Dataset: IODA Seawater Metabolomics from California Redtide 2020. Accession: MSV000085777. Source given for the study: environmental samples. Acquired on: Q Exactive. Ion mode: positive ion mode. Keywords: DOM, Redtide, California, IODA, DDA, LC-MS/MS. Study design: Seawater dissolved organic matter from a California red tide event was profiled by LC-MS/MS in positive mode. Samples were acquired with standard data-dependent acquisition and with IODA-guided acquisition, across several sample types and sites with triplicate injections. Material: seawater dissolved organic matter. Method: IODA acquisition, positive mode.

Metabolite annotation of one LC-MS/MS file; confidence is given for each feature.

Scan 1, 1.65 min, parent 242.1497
(83.0610, 1.00) C4H7N2+
(86.0970, 0.12) C5H12N+
(110.0717, 0.06) C5H8N3+
(129.0660, 0.05) C5H9N2O2+
(129.1024, 0.07) C6H13N2O+
(196.1446, 0.32) C10H18N3O+ loss of CH2O2
(197.1283, 0.05) C10H17N2O2+ loss of CH3NO
(224.1111, 0.04)
(242.1504, 1.00) C11H20N3O3+ (precursor)
Annotation?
Ion formula C11H20N3O3+; adduct and structure open.

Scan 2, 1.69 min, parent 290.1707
(86.0970, 0.79) C5H12N+
(87.0558, 0.10) C3H7N2O+
(120.0658, 0.08) C4H10NO3+
(131.0816, 0.11)
(143.1179, 0.41) C7H15N2O+
(159.0764, 0.08) C6H11N2O3+
(173.1284, 1.00) C8H17N2O2+
(177.0870, 0.09) C6H13N2O4+
(201.1233, 0.20) C9H17N2O3+ loss of C3H7NO2
(272.1600, 0.08) C12H22N3O4+ loss of H2O
What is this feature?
Likely formula C12H23N3O5 ([M+H]+, ion C12H24N3O5+).
Chance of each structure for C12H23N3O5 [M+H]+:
Leu-Ser-Ala, CC(C)CC(N)C(=O)NC(CO)C(=O)NC(C)C(=O)O (0.08)
Ser-Leu-Ala, CC(C)CC(NC(=O)C(N)CO)C(=O)NC(C)C(=O)O (0.07)
Gly-Leu-Thr, CC(C)CC(NC(=O)CN)C(=O)NC(C(=O)O)C(C)O (0.06)
other (0.79)

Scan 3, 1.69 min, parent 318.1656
(84.0449, 0.10) C4H6NO+
(86.0970, 1.00) C5H12N+
(130.0500, 0.11) C5H8NO3+
(143.1179, 0.62) C7H15N2O+
(148.0604, 0.33) C5H10NO4+
(171.1127, 0.11) C8H15N2O2+
(185.1648, 0.30) C10H21N2O+
(187.1075, 0.10) C8H15N2O3+
(201.1233, 0.36) C9H17N2O3+
(213.1597, 0.10) C11H21N2O2+
What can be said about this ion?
Likely formula C13H23N3O6 ([M+H]+, ion C13H24N3O6+).

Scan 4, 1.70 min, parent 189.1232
(86.0969, 1.00) C5H12N+
(132.1019, 0.64) C6H14NO2+ loss of C2H3NO
(143.1178, 0.45) C7H15N2O+ loss of CH2O2
Which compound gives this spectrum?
Likely formula C8H16N2O3 ([M+H]+, ion C8H17N2O3+). Class: Carboxylic acids and derivatives.
Chance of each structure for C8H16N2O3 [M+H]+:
Gly-Ile, CCC(C)C(NC(=O)CN)C(=O)O (0.16)
Gly-Leu, CC(C)CC(NC(=O)CN)C(=O)O (0.12)
other (0.72)

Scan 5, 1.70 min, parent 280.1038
(86.0969, 0.06)
(120.0810, 0.15) C8H10N+
(136.0618, 0.14) C5H6N5+
(137.0458, 0.06) C5H5N4O+
(174.0774, 0.21) C8H8N5+
(177.1022, 0.09) C10H13N2O+
(216.0880, 0.30) C10H10N5O+ loss of CH2O2 + H2O
(234.0985, 0.72) C10H12N5O2+ loss of CH2O2
(262.0930, 0.15) C11H12N5O3+ loss of H2O
(280.1039, 1.00) C11H14N5O4+ (precursor)
What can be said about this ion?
Likely formula C11H13N5O4 ([M+H]+, ion C11H14N5O4+).
Chance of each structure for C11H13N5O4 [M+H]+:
O=C(O)CCCC(Nc1ncnc2nc[nH]c12)C(=O)O (in silico) (0.16)
other (0.84)

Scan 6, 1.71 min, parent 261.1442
(81.0704, 0.86) C6H9+
(84.0449, 0.68) C4H6NO+
(86.0969, 0.89) C5H12N+
(109.0651, 0.39) C7H9O+
(127.0754, 0.56) C7H11O2+
(132.1019, 0.75) C6H14NO2+
(197.1286, 1.00) C10H17N2O2+ loss of CH2O2 + H2O
(198.1318, 0.33)
(243.1334, 0.42) C11H19N2O4+ loss of H2O
(243.1535, 0.72)
Annotation?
Likely formula C11H20N2O5 ([M+H]+, ion C11H21N2O5+).

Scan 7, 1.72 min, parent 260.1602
(83.0609, 0.38) C4H7N2+
(84.0449, 0.35) C4H6NO+
(86.0969, 0.49) C5H12N+
(129.0659, 0.08) C5H9N2O2+
(132.1019, 0.41) C6H14NO2+
(143.1178, 0.12) C7H15N2O+
(196.1443, 0.17) C10H18N3O+ loss of CH2O2 + H2O
(197.1283, 0.50) C10H17N2O2+ loss of CH5NO2
(242.1496, 1.00) C11H20N3O3+ loss of H2O
(243.1336, 0.40) C11H19N2O4+ loss of NH3
Identity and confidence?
Likely formula C11H21N3O4 ([M+H]+, ion C11H22N3O4+).
Chance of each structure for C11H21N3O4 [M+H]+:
Gln-Ile, CCC(C)C(NC(=O)C(N)CCC(N)=O)C(=O)O (0.10)
Gln-Leu, CC(C)CC(NC(=O)C(N)CCC(N)=O)C(=O)O (0.06)
other (0.84)

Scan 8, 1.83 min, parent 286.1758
(86.0970, 0.09) C5H12N+
(105.0703, 0.05) C8H9+
(116.0708, 1.00) C5H10NO2+
(122.0966, 0.04) C8H12N+
(143.1179, 0.45) C7H15N2O+
(171.1127, 0.10) C8H15N2O2+
(173.0921, 0.28) C7H13N2O3+
(286.1758, 0.04) C13H24N3O4+ (precursor)
Which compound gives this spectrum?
Likely formula C13H23N3O4 ([M+H]+, ion C13H24N3O4+).
Chance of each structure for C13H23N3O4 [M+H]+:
Gly-Leu-Pro, CC(C)CC(NC(=O)CN)C(=O)N1CCCC1C(=O)O (0.14)
Ala-Val-Pro, CC(N)C(=O)NC(C(=O)N1CCCC1C(=O)O)C(C)C (0.09)
Gly-Ile-Pro, CCC(C)C(NC(=O)CN)C(=O)N1CCCC1C(=O)O (0.06)
CC(C)CC(N)C(=O)NCC(=O)N1CCCC1C(=O)O (0.06)
Val-Ala-Pro, CC(NC(=O)C(N)C(C)C)C(=O)N1CCCC1C(=O)O (0.03)
other (0.62)
